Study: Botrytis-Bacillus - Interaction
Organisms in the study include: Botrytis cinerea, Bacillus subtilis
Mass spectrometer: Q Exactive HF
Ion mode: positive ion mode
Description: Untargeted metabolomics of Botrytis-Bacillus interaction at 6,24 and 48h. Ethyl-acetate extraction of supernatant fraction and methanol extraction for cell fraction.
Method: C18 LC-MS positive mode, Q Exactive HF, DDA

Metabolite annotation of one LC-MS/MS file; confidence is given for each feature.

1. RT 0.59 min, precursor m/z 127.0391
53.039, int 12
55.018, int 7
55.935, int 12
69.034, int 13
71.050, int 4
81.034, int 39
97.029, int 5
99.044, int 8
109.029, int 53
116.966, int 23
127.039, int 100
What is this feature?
Composition C6H7O3+; not identified further. Estimated probability 1.00.
Peaks: 127.039 = precursor | 109.029 = C6H5O2+ (H2O lost) | 99.044 = C5H7O2+ (CO lost) | 97.029 = C5H5O2+ (CH2O lost) | 81.034 = C5H5O+ (CH2O2 lost) | 71.050 = C4H7O+ (C2O2 lost) | 69.034 = C4H5O+ (C2H2O2 lost) | 55.018 = C3H3O+ (C3H4O2 lost) | 53.039 = C4H5+ (C2H2O3 lost)

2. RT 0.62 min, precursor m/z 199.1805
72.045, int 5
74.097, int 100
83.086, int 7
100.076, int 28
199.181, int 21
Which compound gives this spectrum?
Likely formula C11H22N2O ([M+H]+, ion C11H23N2O+). Class: Organic carbonic acids and derivatives. Estimated probability 0.96.
Possible structures for C11H22N2O [M+H]+ (probability): 3-cyclohexyl-1,1-diethylurea, CCN(CC)C(=O)NC1CCCCC1 (20%) | something else (80%)
Peaks: 199.181 = precursor | 100.076 = C5H10NO+ (C6H13N lost) | 83.086 = C6H11+ | 74.097 = C4H12N+ | 72.045 = C3H6NO+

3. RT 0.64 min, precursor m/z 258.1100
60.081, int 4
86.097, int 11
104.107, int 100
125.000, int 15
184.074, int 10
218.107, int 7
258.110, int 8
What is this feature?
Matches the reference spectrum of Glycero-3-phosphocholine. Formula C8H21NO6P, ion [M]+, structure C[N+](C)(C)CCOP(=O)(O)OCC(O)CO. Isomers are not excluded. Belongs to Glycerophospholipids.
Peaks: 258.110 = precursor | 184.074 = C5H15NO4P+ (C3H6O2 lost) | 125.000 = C2H6O4P+ | 104.107 = C5H14NO+ | 86.097 = C5H12N+ | 60.081 = C3H10N+

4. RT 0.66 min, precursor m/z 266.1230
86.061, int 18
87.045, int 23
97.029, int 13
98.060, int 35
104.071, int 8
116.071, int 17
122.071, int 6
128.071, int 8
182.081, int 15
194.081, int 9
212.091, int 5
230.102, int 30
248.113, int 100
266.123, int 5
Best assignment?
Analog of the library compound (O=CC(NCC(O)CO)C(O)C(O)C(O)CO); mass difference +12.0000, +C. So [M+H]+ of C10H19NO7. The formula is firmer than the structure.
Peaks: 266.123 = precursor | 248.113 = C10H18NO6+ (H2O lost) | 230.102 = C10H16NO5+ (2 H2O lost) | 212.091 = C10H14NO4+ (3 H2O lost) | 194.081 = C10H12NO3+ (H8O4 lost) | 182.081 = C9H12NO3+ (CH8O4 lost) | 128.071 = C6H10NO2+ | 116.071 = C5H10NO2+ | 104.071 = C4H10NO2+ | 98.060 = C5H8NO+ | 97.029 = C5H5O2+ | 86.061 = C4H8NO+

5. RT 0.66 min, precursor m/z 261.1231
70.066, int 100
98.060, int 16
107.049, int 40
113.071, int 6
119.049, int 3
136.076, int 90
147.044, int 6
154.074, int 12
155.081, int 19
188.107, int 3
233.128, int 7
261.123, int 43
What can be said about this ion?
cyclo(tyrosyl-prolyl), C14H16N2O3, [M+H]+, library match (level 2). SMILES N12CCCC1C(O)=NC(Cc1ccc(O)cc1)C2=O. Belongs to Organic acids and derivatives / Carboxylic acids and derivatives.
Peaks: 261.123 = precursor | 233.128 = C13H17N2O2+ (CO lost) | 188.107 = C12H14NO+ (C2H3NO2 lost) | 155.081 = C7H11N2O2+ from *C1N=C(O)C2CCCN2C1=O | 154.074 = C7H10N2O2+• | 147.044 = C9H7O2+ | 136.076 = C8H10NO+ tyrosine immonium | 119.049 = C8H7O+ | 113.071 = C5H9N2O+ | 107.049 = C7H7O+ hydroxybenzyl | 98.060 = C5H8NO+ | 70.066 = C4H8N+ pyrrolinium (proline/pyrrolidine immonium)

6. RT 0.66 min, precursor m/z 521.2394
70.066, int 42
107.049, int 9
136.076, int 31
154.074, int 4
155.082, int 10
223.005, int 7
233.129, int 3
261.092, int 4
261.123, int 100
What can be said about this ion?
Composition C28H33N4O6+; not identified further. Class: Carboxylic acids and derivatives. Estimated probability 1.00.
Peaks: 261.123 = C14H17N2O3+ | 155.082 = C7H11N2O2+ | 136.076 = C8H10NO+ | 107.049 = C7H7O+ | 70.066 = C4H8N+

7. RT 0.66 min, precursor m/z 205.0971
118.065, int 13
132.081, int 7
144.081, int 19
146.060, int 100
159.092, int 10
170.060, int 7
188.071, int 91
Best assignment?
[M+H]+, C11H12N2O2, NC(Cc1c[nH]c2ccccc12)C(=O)O, Tryptophan [level 2] The isomer O=C(O)CNCc1c[nH]c2ccccc12 fits about as well. (Indoles and derivatives).
Peaks: 188.071 = C11H10NO2+ (NH3 lost) | 170.060 = C11H8NO+ (H2O + NH3 lost) | 159.092 = C10H11N2+ (CH2O2 lost) | 146.060 = C9H8NO+ (C2H5NO lost) | 144.081 = C10H10N+ (CH3NO2 lost) | 132.081 = C9H10N+ (C2H3NO2 lost) | 118.065 = C8H8N+ (C3H5NO2 lost)

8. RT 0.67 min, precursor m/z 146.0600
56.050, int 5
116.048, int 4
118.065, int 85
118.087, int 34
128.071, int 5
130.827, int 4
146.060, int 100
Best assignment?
Composition C9H8NO+; not identified further. Possibly formed in the source. Estimated probability 1.00.
Peaks: 146.060 = precursor | 118.065 = C8H8N+ (CO lost)

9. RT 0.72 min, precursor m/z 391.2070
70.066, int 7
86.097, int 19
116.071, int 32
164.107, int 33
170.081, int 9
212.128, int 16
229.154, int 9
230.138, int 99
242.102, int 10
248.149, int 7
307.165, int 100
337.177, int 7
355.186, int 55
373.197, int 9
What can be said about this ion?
Likely formula C17H30N2O8 ([M+H]+, ion C17H31N2O8+). Class: Carboxylic acids and derivatives. Estimated probability 0.98.
Possible structures for C17H30N2O8 [M+H]+ (probability): CC(C)CC(NCC(=O)C(O)C(O)C(O)CO)C(=O)N1CCCC1C(=O)O (in silico) (15%) | something else (85%)
Peaks: 373.197 = C17H29N2O7+ (H2O lost) | 355.186 = C17H27N2O6+ (2 H2O lost) | 337.177 = C17H25N2O5+ (3 H2O lost) | 307.165 = C16H23N2O4+ (CH8O4 lost) | 248.149 = C11H22NO5+ | 242.102 = C11H16NO5+ | 230.138 = C11H20NO4+ | 229.154 = C11H21N2O3+ | 212.128 = C11H18NO3+ | 170.081 = C8H12NO3+ | 164.107 = C10H14NO+ | 116.071 = C5H10NO2+ | 86.097 = C5H12N+ | 70.066 = C4H8N+

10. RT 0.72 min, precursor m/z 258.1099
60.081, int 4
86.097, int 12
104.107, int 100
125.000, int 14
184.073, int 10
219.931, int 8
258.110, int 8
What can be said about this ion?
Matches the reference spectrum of Glycero-3-phosphocholine. Formula C8H21NO6P, ion [M]+, structure C[N+](C)(C)CCOP(=O)(O)OCC(O)CO. (Glycerophospholipids).
Peaks: 258.110 = precursor | 184.073 = C5H15NO4P+ (C3H6O2 lost) | 125.000 = C2H6O4P+ | 104.107 = C5H14NO+ | 86.097 = C5H12N+ | 60.081 = C3H10N+

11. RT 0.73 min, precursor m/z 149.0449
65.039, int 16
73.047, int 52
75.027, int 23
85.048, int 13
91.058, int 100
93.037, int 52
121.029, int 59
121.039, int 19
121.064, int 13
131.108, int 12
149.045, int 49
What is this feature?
No annotation.

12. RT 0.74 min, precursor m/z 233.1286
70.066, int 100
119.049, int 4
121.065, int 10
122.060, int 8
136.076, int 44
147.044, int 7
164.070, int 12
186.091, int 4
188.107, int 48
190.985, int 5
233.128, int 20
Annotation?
Composition C13H17N2O2+; not identified further. Estimated probability 1.00.
Peaks: 233.128 = precursor | 188.107 = C12H14NO+ (CH3NO lost) | 164.070 = C9H10NO2+ (C4H7N lost) | 147.044 = C9H7O2+ (C4H10N2 lost) | 136.076 = C8H10NO+ (C5H7NO lost) | 122.060 = C7H8NO+ | 121.065 = C8H9O+ | 119.049 = C8H7O+ | 70.066 = C4H8N+
